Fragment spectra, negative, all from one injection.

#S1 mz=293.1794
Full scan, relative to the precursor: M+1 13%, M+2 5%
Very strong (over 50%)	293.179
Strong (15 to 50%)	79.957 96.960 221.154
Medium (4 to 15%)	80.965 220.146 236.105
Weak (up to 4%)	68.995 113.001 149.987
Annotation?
Likely formula C14H30O4S ([M-H]-, ion C14H29O4S-). tR 10.1 min. CE 35.
Annotated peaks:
293.179 C14H29O4S- (precursor)
221.154 C14H21O2- (H8O2S lost)
96.960 HO4S- (C14H28 lost)
80.965 HO3S-
Chance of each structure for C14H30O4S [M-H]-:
Myristyl sulfate, CCCCCCCCCCCCCCOS(=O)(=O)O (0.30)
sodium-tetradecyl-sulfate, CCCCC(CC)CCC(CC(C)C)OS(=O)(=O)O (0.03)
none of these (0.67)

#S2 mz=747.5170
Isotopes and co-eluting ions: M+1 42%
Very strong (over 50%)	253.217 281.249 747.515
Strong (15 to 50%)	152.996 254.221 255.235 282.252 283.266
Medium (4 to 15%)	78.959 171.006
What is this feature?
Likely formula C40H77O10P ([M-H]-, ion C40H76O10P-). Likely class: Glycerophospholipids. tR 10.7 min. CE 35.
Annotated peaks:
747.515 C40H76O10P- (precursor)
281.249 C18H33O2-
253.217 C16H29O2-
171.006 C3H8O6P-
152.996 C3H6O5P-
78.959 O3P-

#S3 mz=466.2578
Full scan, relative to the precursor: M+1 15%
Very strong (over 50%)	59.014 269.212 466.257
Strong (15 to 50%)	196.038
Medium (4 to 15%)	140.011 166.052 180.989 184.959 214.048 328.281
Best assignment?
Ion formula C21H41NO8P-; adduct and structure open. Likely class: Glycerophospholipids. tR 10.2 min. CE 35.
Annotated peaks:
466.257 C21H41NO8P- (precursor)
269.212 C16H29O3- (C5H12NO5P lost)
214.048 C5H13NO6P-
196.038 C5H11NO5P-
140.011 C2H7NO4P-
59.014 C2H3O2-

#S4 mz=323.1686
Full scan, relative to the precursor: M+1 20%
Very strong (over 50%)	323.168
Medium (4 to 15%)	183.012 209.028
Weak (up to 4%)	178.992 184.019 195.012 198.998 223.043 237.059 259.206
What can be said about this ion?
Likely formula C18H28O3S ([M-H]-, ion C18H27O3S-). Likely class: Tetralins. tR 10.7 min. CE 35.
Annotated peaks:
323.168 C18H27O3S- (precursor)
259.206 C18H27O- (O2S lost)
237.059 C12H13O3S- (C6H14 lost)
223.043 C11H11O3S- (C7H16 lost)
209.028 C10H9O3S- (C8H18 lost)
195.012 C9H7O3S- (C9H20 lost)
184.019 C8H8O3S-•
183.012 C8H7O3S- (C10H20 lost)
Chance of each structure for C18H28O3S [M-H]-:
CCCCCCCC1CCC(C)c2ccc(S(=O)(=O)O)cc21 (0.17)
CCCCCCCCC1CCCc2ccc(S(=O)(=O)O)cc21 (in silico) (0.03)
none of these (0.80)

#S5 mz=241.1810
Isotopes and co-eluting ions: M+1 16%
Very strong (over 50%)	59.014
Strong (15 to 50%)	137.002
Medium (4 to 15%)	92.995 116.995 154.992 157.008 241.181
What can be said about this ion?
Likely formula C14H26O3 ([M-H]-, ion C14H25O3-). tR 10.2 min. CE 35.
Annotated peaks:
241.181 C14H25O3- (precursor)
59.014 C2H3O2- (C12H22O lost)

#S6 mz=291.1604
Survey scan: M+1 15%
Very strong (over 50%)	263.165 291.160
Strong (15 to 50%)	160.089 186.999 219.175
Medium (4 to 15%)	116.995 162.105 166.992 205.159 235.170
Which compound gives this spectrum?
Likely formula C17H24O4 ([M-H]-, ion C17H23O4-). tR 9.8 min. CE 35.
Annotated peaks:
291.160 C17H23O4- (precursor)
263.165 C16H23O3- (CO lost)
235.170 C15H23O2- (C2O2 lost)
219.175 C15H23O- (C2O3 lost)
205.159 C14H21O- (C3H2O3 lost)
160.089 C11H12O-•
Chance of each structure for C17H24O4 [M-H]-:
3-(3,5-ditert-butyl-4-hydroxyphenyl)-2-oxopropanoic acid, CC(C)(C)c1cc(CC(=O)C(=O)O)cc(C(C)(C)C)c1O (0.15)
none of these (0.85)

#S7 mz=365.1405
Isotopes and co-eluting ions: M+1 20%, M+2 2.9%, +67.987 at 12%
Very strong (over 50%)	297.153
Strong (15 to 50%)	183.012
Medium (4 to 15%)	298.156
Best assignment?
Likely formula C16H26O3S ([M-H+HCOONa]-, ion C17H26NaO5S-). Likely class: Benzene and substituted derivatives. This ion alone may not settle the call. tR 10.4 min. CE 35.
Annotated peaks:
297.153 C16H25O3S- (CHNaO2 lost)
183.012 C8H7O3S- (C9H19NaO2 lost)

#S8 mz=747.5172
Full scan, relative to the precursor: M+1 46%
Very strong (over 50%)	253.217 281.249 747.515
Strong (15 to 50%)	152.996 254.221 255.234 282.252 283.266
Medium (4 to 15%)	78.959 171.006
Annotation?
Likely formula C40H77O10P ([M-H]-, ion C40H76O10P-). Likely class: Glycerophospholipids. tR 11.2 min. CE 35.
Annotated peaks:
747.515 C40H76O10P- (precursor)
281.249 C18H33O2-
253.217 C16H29O2-
171.006 C3H8O6P-
152.996 C3H6O5P-
78.959 O3P-

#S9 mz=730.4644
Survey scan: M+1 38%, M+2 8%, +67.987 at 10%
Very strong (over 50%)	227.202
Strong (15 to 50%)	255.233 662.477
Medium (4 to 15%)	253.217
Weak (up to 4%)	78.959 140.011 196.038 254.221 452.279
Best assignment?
[M-H+HCOONa]- of PE 30:0, C35H70NO8P. This ion alone may not settle the call. tR 11.0 min. CE 35.
Annotated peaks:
662.477 C35H69NO8P- (CHNaO2 lost)
255.233 C16H31O2-
253.217 C16H29O2-
227.202 C14H27O2-

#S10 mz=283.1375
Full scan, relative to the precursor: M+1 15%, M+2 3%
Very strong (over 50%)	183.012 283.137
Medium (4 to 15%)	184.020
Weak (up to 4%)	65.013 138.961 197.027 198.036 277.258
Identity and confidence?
Likely formula C15H24O3S ([M-H]-, ion C15H23O3S-). Likely class: Benzene and substituted derivatives. tR 10.1 min. CE 35.
Annotated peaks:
283.137 C15H23O3S- (precursor)
197.027 C9H9O3S- (C6H14 lost)
184.020 C8H8O3S-•
183.012 C8H7O3S- (C7H16 lost)
Chance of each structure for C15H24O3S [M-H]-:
4-nonan-2-ylbenzenesulfonic acid, CCCCCCCC(C)c1ccc(S(=O)(=O)O)cc1 (0.10)
4-(4,6-dimethylheptan-2-yl)benzenesulfonic acid, CC(C)CC(C)CC(C)c1ccc(S(=O)(=O)O)cc1 (0.04)
none of these (0.86)

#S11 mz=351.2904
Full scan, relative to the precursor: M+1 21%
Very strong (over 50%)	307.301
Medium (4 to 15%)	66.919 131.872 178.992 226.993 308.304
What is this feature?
Ion formula C22H39O3-; adduct and structure open. tR 11.5 min. CE 35.
Annotated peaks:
307.301 C21H39O- (CO2 lost)

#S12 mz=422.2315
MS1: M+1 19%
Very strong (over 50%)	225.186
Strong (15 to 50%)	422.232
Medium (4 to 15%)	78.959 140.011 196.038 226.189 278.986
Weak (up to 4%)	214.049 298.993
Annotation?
Fragments are those of a lysophosphatidylethanolamine. Mass fits LPE 14:1, C19H38NO7P, as [M-H]-. tR 10.2 min. CE 35.
Annotated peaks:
422.232 C19H37NO7P- (precursor)
225.186 C14H25O2- (C5H12NO5P lost)
196.038 C5H11NO5P-
140.011 C2H7NO4P-
78.959 O3P-

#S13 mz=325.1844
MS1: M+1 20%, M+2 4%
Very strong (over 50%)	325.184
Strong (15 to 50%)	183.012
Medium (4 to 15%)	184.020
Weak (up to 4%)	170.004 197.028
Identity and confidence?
Ion formula C18H29O3S-; adduct and structure open. Likely class: Benzene and substituted derivatives. tR 11.1 min. CE 35.
Annotated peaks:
325.184 C18H29O3S- (precursor)
184.020 C8H8O3S-•
183.012 C8H7O3S- (C10H22 lost)

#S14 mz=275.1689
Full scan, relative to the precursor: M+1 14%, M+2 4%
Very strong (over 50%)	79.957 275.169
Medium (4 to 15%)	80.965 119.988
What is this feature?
Likely formula C14H28O3S ([M-H]-, ion C14H27O3S-). Likely class: Organic sulfonic acids and derivatives. tR 10.7 min. CE 35.
Annotated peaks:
275.169 C14H27O3S- (precursor)
80.965 HO3S- (C14H26 lost)
Chance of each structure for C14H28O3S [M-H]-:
tetradec-1-ene-1-sulfonic acid, CCCCCCCCCCCCC=CS(=O)(=O)O (0.44)
none of these (0.56)

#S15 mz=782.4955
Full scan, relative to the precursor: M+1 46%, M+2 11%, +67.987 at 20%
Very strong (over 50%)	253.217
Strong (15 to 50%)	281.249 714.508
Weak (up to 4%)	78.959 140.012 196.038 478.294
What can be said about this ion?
[M-H+HCOONa]- of PE 34:2, C39H74NO8P. This ion alone may not settle the call. tR 10.1 min. CE 35.
Annotated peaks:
714.508 C39H73NO8P- (CHNaO2 lost)
281.249 C18H33O2-
253.217 C16H29O2-

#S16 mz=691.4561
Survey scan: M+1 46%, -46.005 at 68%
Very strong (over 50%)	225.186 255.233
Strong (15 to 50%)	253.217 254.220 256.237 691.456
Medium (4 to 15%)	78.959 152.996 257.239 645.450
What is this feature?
PG 14:1_16:0, C36H69O10P, [M-H]-; phosphatidylglycerol (or its isomer BMP) by its class-specific fragments. tR 10.8 min. CE 35.
Annotated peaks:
691.456 C36H68O10P- (precursor)
645.450 C35H66O8P- (CH2O2 lost)
255.233 C16H31O2-
253.217 C16H29O2-
225.186 C14H25O2-
152.996 C3H6O5P-
78.959 O3P-

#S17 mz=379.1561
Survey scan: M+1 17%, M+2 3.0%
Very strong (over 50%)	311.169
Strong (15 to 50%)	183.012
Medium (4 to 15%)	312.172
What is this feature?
Likely formula C17H28O3S ([M-H+HCOONa]-, ion C18H28NaO5S-). Likely class: Benzene and substituted derivatives. This ion alone may not settle the call. tR 10.7 min. CE 35.
Annotated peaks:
311.169 C17H27O3S- (CHNaO2 lost)
183.012 C8H7O3S- (C10H21NaO2 lost)

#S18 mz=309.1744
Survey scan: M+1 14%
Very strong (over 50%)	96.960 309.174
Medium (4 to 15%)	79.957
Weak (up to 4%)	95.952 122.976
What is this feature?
Ion formula C14H29O5S-; adduct and structure open. Likely class: Organic sulfuric acids and derivatives. tR 10.6 min. CE 35.
Annotated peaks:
309.174 C14H29O5S- (precursor)
96.960 HO4S-

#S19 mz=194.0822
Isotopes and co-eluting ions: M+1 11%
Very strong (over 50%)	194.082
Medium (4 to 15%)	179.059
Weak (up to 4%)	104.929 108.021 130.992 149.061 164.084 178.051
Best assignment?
Likely formula C10H13NO3 ([M-H]-, ion C10H12NO3-). tR 9.7 min. CE 35.
Annotated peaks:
194.082 C10H12NO3- (precursor)
179.059 C9H9NO3-•
178.051 C9H8NO3- (CH4 lost)
149.061 C9H9O2- (CH3NO lost)
Chance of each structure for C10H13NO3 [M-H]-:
2-tert-butyl-4-nitrophenol, CC(C)(C)c1cc([N+](=O)[O-])ccc1O (0.15)
none of these (0.85)

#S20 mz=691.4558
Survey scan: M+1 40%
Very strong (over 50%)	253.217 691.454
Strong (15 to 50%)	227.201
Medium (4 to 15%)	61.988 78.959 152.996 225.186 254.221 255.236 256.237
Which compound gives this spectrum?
Lipid: PG 14:0_16:1 (C36H69O10P, [M-H]-). Chain lengths come from the fragments; sn-positions and double-bond positions are open. tR 10.0 min. CE 35.
Annotated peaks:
691.454 C36H68O10P- (precursor)
253.217 C16H29O2-
227.201 C14H27O2-
225.186 C14H25O2-
152.996 C3H6O5P-
78.959 O3P-

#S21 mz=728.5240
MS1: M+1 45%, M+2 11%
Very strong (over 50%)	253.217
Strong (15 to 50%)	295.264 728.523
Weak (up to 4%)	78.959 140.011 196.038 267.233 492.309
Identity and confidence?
Lipid: PE 16:1_19:1 (C40H76NO8P, [M-H]-). tR 11.2 min. CE 35.
Annotated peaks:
728.523 C40H75NO8P- (precursor)
295.264 C19H35O2-
253.217 C16H29O2-

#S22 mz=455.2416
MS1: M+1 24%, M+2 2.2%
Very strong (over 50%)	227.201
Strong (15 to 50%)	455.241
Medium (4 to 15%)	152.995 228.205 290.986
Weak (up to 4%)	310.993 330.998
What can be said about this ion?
lysophosphatidylglycerol; LPG 14:0; C20H41O9P; [M-H]-. Branching and the place of the chain on the backbone are not determined. tR 10.5 min. CE 35.
Annotated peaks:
455.241 C20H40O9P- (precursor)
227.201 C14H27O2-
152.995 C3H6O5P-

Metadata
Source: Vibrio cholerae
Mass spectrometer: Thermo Fusion Orbitrap
Method: rp neg
Strain: N16961 background
Material: bacterial cells
Project: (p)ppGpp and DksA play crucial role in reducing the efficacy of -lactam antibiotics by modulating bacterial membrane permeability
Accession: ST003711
